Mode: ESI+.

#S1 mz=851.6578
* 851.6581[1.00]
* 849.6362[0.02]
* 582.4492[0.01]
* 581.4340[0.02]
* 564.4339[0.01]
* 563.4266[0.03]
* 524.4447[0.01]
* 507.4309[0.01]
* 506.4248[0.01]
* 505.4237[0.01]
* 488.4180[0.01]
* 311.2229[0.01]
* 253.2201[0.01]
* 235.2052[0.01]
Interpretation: No confident match or formula. It comes off at 8.7 min.

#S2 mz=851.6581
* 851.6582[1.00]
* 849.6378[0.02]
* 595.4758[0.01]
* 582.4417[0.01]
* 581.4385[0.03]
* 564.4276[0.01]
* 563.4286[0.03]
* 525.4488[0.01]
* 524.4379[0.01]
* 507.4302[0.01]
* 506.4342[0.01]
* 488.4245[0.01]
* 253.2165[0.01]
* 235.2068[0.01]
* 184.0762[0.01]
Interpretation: No annotation. It comes off at 8.7 min.

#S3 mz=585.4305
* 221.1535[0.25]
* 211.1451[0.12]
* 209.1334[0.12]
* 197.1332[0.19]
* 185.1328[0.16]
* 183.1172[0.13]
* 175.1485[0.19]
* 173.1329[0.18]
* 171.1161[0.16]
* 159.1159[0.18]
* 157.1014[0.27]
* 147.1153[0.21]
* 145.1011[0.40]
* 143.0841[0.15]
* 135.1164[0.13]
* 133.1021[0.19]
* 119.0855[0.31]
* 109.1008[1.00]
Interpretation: Level 3: C40H56O3 | [M+H]+ | Antheraxanthin or isomer | CC(C=CC=C(C)C=CC1=C(C)CC(O)CC1(C)C)=CC=CC=C(C)C=CC=C(C)C=CC12OC1(C)CC(O)CC2(C)C. It comes off at 9.1 min.
Fragment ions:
221.1535 C14H21O2+
209.1334 C16H17+
197.1332 C15H17+
185.1328 C14H17+
183.1172 C14H15+
175.1485 C13H19+
173.1329 C13H17+
171.1161 C13H15+
157.1014 C12H13+
145.1011 C11H13+
135.1164 C10H15+
133.1021 C10H13+
119.0855 C9H11+
109.1008 C8H13+

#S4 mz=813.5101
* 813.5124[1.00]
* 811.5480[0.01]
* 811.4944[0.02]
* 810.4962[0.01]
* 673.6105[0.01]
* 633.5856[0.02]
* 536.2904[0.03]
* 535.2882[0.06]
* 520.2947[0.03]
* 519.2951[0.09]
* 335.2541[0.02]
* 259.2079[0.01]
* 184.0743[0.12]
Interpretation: Not annotated. It comes off at 9.1 min.

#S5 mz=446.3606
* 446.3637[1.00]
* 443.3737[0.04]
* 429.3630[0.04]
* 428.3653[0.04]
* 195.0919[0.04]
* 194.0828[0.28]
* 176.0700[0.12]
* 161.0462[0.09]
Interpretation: Not annotated. It comes off at 9.4 min.

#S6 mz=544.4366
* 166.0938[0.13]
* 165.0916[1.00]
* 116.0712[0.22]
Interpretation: The ion is C34H58NO4+. (p = 0.95). It comes off at 9.5 min.
Fragment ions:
165.0916 C10H13O2+
116.0712 C5H10NO2+

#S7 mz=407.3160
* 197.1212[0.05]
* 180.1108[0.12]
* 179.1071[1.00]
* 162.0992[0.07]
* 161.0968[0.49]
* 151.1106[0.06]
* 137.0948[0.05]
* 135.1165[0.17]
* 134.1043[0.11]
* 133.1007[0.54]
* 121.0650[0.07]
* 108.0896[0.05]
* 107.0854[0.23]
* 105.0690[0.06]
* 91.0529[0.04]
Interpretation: Ion C25H43O4+, likely [M+H]+ of C25H42O4; structure open. (p = 0.92). It comes off at 9.6 min.
Fragment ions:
179.1071 C11H15O2+
161.0968 C11H13O+
135.1165 C10H15+
133.1007 C10H13+
121.0650 C8H9O+
107.0854 C8H11+
105.0690 C8H9+
Candidates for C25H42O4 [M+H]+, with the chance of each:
CCCCCCCCCCCCCC(=O)OC1CC(C)(C)C2=CC(=O)OC2(C)C1 (in silico) (0.21)
not listed (0.79)

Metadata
Source given for the study: food metagenome
Acquired on: maXis
Setting: solid material, frozen
Extract: ethanol-water (19:1)
Method: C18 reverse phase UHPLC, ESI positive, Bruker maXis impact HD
Food category: food_source_plant
Material: paprika_ground
Title: GFOP - Food - Beverage - Data set 1
